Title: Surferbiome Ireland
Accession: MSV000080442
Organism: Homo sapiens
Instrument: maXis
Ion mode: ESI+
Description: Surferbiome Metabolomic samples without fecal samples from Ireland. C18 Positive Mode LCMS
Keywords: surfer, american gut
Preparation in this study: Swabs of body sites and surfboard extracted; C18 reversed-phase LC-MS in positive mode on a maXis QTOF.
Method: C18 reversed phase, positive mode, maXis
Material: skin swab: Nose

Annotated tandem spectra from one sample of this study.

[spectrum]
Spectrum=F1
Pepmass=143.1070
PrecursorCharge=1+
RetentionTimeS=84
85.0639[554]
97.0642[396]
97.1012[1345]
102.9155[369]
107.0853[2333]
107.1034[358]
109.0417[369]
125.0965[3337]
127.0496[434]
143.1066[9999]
C8H15O2+; most likely C8H14O2 as [M+H]+. No structure assigned.
Chance of each structure for C8H14O2 [M+H]+: gamma-Octanolactone, CCCCC1CCC(=O)O1, p=0.10; 3,6-Octanedione, CCC(=O)CCC(=O)CC, p=0.04; 6-methylheptane-2,5-dione, CC(=O)CCC(=O)C(C)C, p=0.04; 3-methylheptane-2,6-dione, CC(=O)CCC(C)C(C)=O, p=0.03; 2,5-Octanedione, CCCC(=O)CCC(C)=O, p=0.03; other, p=0.76
Annotated peaks: 143.1066 C8H15O2+ precursor; 125.0965 C8H13O+ (H2O lost); 107.0853 C8H11+ (2 H2O lost); 97.1012 C7H13+ (CH2O2 lost); 97.0642 C6H9O+ (C2H6O lost); 85.0639 C5H9O+ (C3H6O lost)

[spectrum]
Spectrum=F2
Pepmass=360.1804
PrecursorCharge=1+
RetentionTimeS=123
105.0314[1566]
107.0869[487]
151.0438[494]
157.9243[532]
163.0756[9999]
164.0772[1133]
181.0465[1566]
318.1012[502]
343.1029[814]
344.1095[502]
The ion is C20H26NO5+.
Annotated peaks: 163.0756 C10H11O2+

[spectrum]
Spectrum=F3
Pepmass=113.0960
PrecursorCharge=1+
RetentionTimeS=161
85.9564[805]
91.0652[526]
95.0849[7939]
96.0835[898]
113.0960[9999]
C7H13O+; most likely C7H12O as [M+H]+. No structure assigned.
Chance of each structure for C7H12O [M+H]+: 2-methylcyclohexanone, CC1CCCCC1=O, p=0.30; 5-Methyl-5-hexen-2-one, C=C(C)CCC(C)=O, p=0.05; 1-methyl-2-methylidenecyclopentan-1-ol, C=C1CCCC1(C)O, p=0.03; other, p=0.62
Annotated peaks: 113.0960 C7H13O+ precursor; 95.0849 C7H11+ (H2O lost)

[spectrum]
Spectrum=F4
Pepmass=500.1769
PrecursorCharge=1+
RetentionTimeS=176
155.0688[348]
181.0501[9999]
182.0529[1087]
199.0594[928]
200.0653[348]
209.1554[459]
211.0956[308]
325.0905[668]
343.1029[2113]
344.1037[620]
C22H30NO12+; most likely C22H26O12 as [M+NH4]+. No structure assigned. Likely class: Tannins.
Chance of each structure for C22H26O12 [M+NH4]+: 4-Hydroxy-2-methoxyphenol 1-O-(6-O-syringoyl)glucoside, COc1cc(O)ccc1OC1OC(COC(=O)c2cc(OC)c(O)c(OC)c2)C(O)C(O)C1O, p=0.23; COc1cc(OC2OC(COC(=O)c3cc(OC)c(O)c(OC)c3)C(O)C(O)C2O)ccc1O, p=0.12; other, p=0.65
Annotated peaks: 343.1029 C15H19O9+; 325.0905 C15H17O8+; 199.0594 C9H11O5+; 181.0501 C9H9O4+

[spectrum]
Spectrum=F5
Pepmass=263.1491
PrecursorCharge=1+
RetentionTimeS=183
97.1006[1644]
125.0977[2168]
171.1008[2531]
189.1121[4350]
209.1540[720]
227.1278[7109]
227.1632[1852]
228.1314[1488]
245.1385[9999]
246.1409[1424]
The ion is C12H23O6+. Another ion of the same compound would help confirm this.
Annotated peaks: 245.1385 C12H21O5+ (H2O lost); 227.1278 C12H19O4+ (2 H2O lost); 189.1121 C9H17O4+ (C3H6O2 lost); 171.1008 C9H15O3+ (C3H8O3 lost); 97.1006 C7H13+

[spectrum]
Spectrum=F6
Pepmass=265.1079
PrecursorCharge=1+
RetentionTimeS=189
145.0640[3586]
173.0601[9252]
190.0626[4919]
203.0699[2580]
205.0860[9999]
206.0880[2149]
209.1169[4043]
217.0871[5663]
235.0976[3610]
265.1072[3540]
The ion is C14H17O5+.
Annotated peaks: 265.1072 C14H17O5+ precursor; 235.0976 C13H15O4+ (CH2O lost); 217.0871 C13H13O3+ (CH4O2 lost); 209.1169 C12H17O3+ (C2O2 lost); 205.0860 C12H13O3+ (C2H4O2 lost); 203.0699 C12H11O3+ (C2H6O2 lost); 190.0626 C11H10O3+•; 173.0601 C11H9O2+ (C3H8O3 lost); 145.0640 C10H9O+

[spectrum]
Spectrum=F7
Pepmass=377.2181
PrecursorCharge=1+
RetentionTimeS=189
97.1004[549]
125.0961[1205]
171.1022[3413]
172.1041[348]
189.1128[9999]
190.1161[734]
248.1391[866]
The ion is C18H33O8+. Likely class: Fatty Acyls.
Annotated peaks: 189.1128 C9H17O4+; 171.1022 C9H15O3+; 125.0961 C8H13O+; 97.1004 C7H13+

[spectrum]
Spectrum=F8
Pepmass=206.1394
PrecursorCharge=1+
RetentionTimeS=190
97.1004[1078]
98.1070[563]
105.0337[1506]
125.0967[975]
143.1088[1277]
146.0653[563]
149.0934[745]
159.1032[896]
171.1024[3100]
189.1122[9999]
The ion is C9H20NO4+.
Annotated peaks: 189.1122 C9H17O4+ (NH3 lost); 171.1024 C9H15O3+ (H2O + NH3 lost); 125.0967 C8H13O+ (CH7NO3 lost); 105.0337 C7H5O+; 97.1004 C7H13+

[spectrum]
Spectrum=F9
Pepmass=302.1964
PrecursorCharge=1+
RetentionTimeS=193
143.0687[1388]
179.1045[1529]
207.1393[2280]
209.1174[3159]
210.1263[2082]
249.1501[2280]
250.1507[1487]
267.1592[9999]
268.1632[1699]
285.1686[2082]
The ion is C15H28NO5+.
Chance of each structure for C15H24O5 [M+NH4]+: Dihydroartemisinin, CC1CCC2C(C)C(O)OC3OC4(C)CCC1C32OO4, p=0.24; CC1CCC2C(C)(O)COC3OC4(C)CCC1C32OO4, p=0.10; CC1CCC2C(C)C(O)OC3OCC4(C)CC1C32OO4, p=0.03; other, p=0.63
Annotated peaks: 285.1686 C15H25O5+ (NH3 lost); 267.1592 C15H23O4+ (H2O + NH3 lost); 249.1501 C15H21O3+ (2 H2O + NH3 lost); 210.1263 C12H18O3+•; 209.1174 C12H17O3+ (C3H11NO2 lost); 207.1393 C13H19O2+ (C2H9NO3 lost)

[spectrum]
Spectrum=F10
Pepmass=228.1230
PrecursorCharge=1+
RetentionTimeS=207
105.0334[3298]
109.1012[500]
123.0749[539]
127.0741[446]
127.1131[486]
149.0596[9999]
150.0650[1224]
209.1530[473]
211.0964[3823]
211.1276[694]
C11H18NO4+; most likely C11H14O4 as [M+NH4]+. No structure assigned. Likely class: Benzene and substituted derivatives.
Chance of each structure for C11H14O4 [M+NH4]+: 2-(2-Hydroxyethoxy)ethyl benzoate, O=C(OCCOCCO)c1ccccc1, p=0.52; other, p=0.48
Annotated peaks: 211.0964 C11H15O4+ (NH3 lost); 149.0596 C9H9O2+ (C2H9NO2 lost); 109.1012 C8H13+; 105.0334 C7H5O+

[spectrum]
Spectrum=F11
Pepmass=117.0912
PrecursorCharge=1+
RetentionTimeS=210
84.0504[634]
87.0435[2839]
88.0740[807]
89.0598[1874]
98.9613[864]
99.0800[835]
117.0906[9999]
C6H13O2+; most likely C6H12O2 as [M+H]+. No structure assigned.
Chance of each structure for C6H12O2 [M+H]+: hexanoate, CCCCCC(=O)O, p=0.07; 2,2-dimethylbutyric acid, CCC(C)(C)C(=O)O, p=0.07; CCC(C)CC(=O)O, p=0.07; 2-Methylvaleric Acid, CCCC(C)C(=O)O, p=0.07; 2-ethylbutyric acid, CCC(CC)C(=O)O, p=0.06; other, p=0.66
Annotated peaks: 117.0906 C6H13O2+ precursor; 99.0800 C6H11O+ (H2O lost); 89.0598 C4H9O2+ (C2H4 lost); 87.0435 C4H7O2+ (C2H6 lost)

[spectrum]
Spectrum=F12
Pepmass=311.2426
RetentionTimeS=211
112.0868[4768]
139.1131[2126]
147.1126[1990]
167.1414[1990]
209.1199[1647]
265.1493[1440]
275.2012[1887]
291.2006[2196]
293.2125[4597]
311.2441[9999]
No annotation.
